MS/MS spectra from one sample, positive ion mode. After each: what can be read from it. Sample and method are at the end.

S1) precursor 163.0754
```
105.0339, 100 = C7H5O+
106.0371, 10
148.0869, 5
163.0752, 27 = C10H11O2+ precursor
```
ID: Composition C10H11O2+; not identified further. Possibly formed in the source. Estimated probability 0.99. tR 321 s.

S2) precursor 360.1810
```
105.0339, 38 = C7H5O+
163.0753, 100 = C10H11O2+
164.0789, 16
279.2357, 5
```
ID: Composition C20H26NO5+; not identified further. This ion alone may not settle the call. Estimated probability 0.91. tR 321 s.

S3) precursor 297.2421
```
81.0705, 100 = C6H9+
83.0862, 51 = C6H11+
93.0704, 23 = C7H9+
95.0860, 87 = C7H11+
97.0660, 17
97.1016, 29 = C7H13+
107.0860, 25 = C8H11+
109.1014, 65 = C8H13+
111.1183, 16
121.1013, 36 = C9H13+
123.1168, 39 = C9H15+
135.1172, 31 = C10H15+
137.1340, 19
149.1344, 17
183.1382, 36
279.2318, 67 = C18H31O2+
280.2388, 19
297.2408, 58 = C18H33O3+ precursor
```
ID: C18H32O3, [M+H]+: FA 18:2;O or an isomer (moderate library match). Class: fatty acid. tR 326 s.

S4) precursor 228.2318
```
81.0704, 5 = C6H9+
83.0861, 8 = C6H11+
85.1023, 3 = C6H13+
88.0763, 8 = C4H10NO+
93.0712, 3
95.0858, 8 = C7H11+
97.1016, 6 = C7H13+
102.0920, 4 = C5H12NO+
107.0867, 3 = C8H11+
109.1014, 6 = C8H13+
111.1172, 4 = C8H15+
116.1085, 3
135.1166, 4
148.0872, 4
189.1157, 2
191.1822, 3
209.1925, 3
228.2321, 100 = C14H30NO+ precursor
```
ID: Composition C14H30NO+; not identified further. Estimated probability 0.99. tR 327 s.
Chance of each structure for C14H29NO [M+H]+: Tetradecanamide, CCCCCCCCCCCCCC(N)=O (0.10) | none of these (0.90)

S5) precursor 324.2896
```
81.0705, 58 = C6H9+
83.0861, 75 = C6H11+
85.1017, 51 = C6H13+
93.0704, 31 = C7H9+
95.0860, 66 = C7H11+
97.1017, 67 = C7H13+
107.0859, 33 = C8H11+
109.1016, 42 = C8H13+
121.1014, 60 = C9H13+
125.0963, 31 = C8H13O+
135.1169, 72 = C10H15+
139.1117, 38 = C9H15O+
149.1326, 55 = C11H17+
153.1274, 32 = C10H17O+
163.1481, 39 = C12H19+
247.2420, 95 = C18H31+
265.2525, 100 = C18H33O+
283.2628, 29 = C18H35O2+
```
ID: Best ion formula, uncertain: C20H38NO2+. Estimated probability 0.89. tR 330 s.

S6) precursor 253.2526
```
81.0705, 81 = C6H9+
83.0861, 60 = C6H11+
85.0290, 20
85.1018, 24 = C6H13+
93.0704, 19 = C7H9+
95.0860, 100 = C7H11+
97.1016, 54 = C7H13+
107.0859, 22 = C8H11+
109.1016, 68 = C8H13+
121.1014, 30 = C9H13+
123.1171, 44 = C9H15+
135.1168, 29 = C10H15+
137.1342, 20
141.1275, 17 = C9H17O+
149.1324, 27
213.0366, 18
219.2106, 35 = C16H27+
253.2524, 21 = C17H33O+ precursor
```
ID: Composition C17H33O+; not identified further. Estimated probability 1.00. tR 331 s.

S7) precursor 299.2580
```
81.0705, 100 = C6H9+
83.0861, 95 = C6H11+
85.1017, 23 = C6H13+
95.0860, 97 = C7H11+
97.1016, 95 = C7H13+
99.0809, 23 = C6H11O+
107.0859, 29 = C8H11+
109.1015, 67 = C8H13+
111.1171, 51 = C8H15+
121.1014, 27 = C9H13+
123.1170, 53 = C9H15+
133.1012, 31 = C10H13+
141.1273, 59 = C9H17O+
147.1168, 23 = C11H15+
245.2263, 42 = C18H29+
253.2524, 24
263.2368, 37 = C18H31O+
299.2578, 53 = C18H35O3+ precursor
```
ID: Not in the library, but it fragments like FA 18:2 offset by +18.0106 = +H2O. Ion formula C18H35O3+. Reads as water added: a hydrated form, or a less dehydrated ion of the same compound. The link is tentative. tR 332 s.

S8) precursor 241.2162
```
81.0706, 36 = C6H9+
83.0861, 100 = C6H11+
85.1018, 30 = C6H13+
95.0860, 48 = C7H11+
97.1016, 91 = C7H13+
107.0861, 22 = C8H11+
109.1017, 40 = C8H13+
111.1171, 52 = C8H15+
121.1017, 32 = C9H13+
123.1182, 18 = C9H15+
125.0975, 22
125.1327, 27 = C9H17+
135.1186, 26
139.1134, 22
149.1344, 25
205.1952, 47 = C15H25+
223.2086, 37
241.2199, 37
```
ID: Likely formula C15H28O2 ([M+H]+, ion C15H29O2+). Estimated probability 0.97. tR 332 s.

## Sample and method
Organism: Homo sapiens
Instrument: Q Exactive
Preparation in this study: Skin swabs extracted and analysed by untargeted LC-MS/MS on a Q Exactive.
Sample: material: skin swab
Data set: MS Person Group 2
Tags: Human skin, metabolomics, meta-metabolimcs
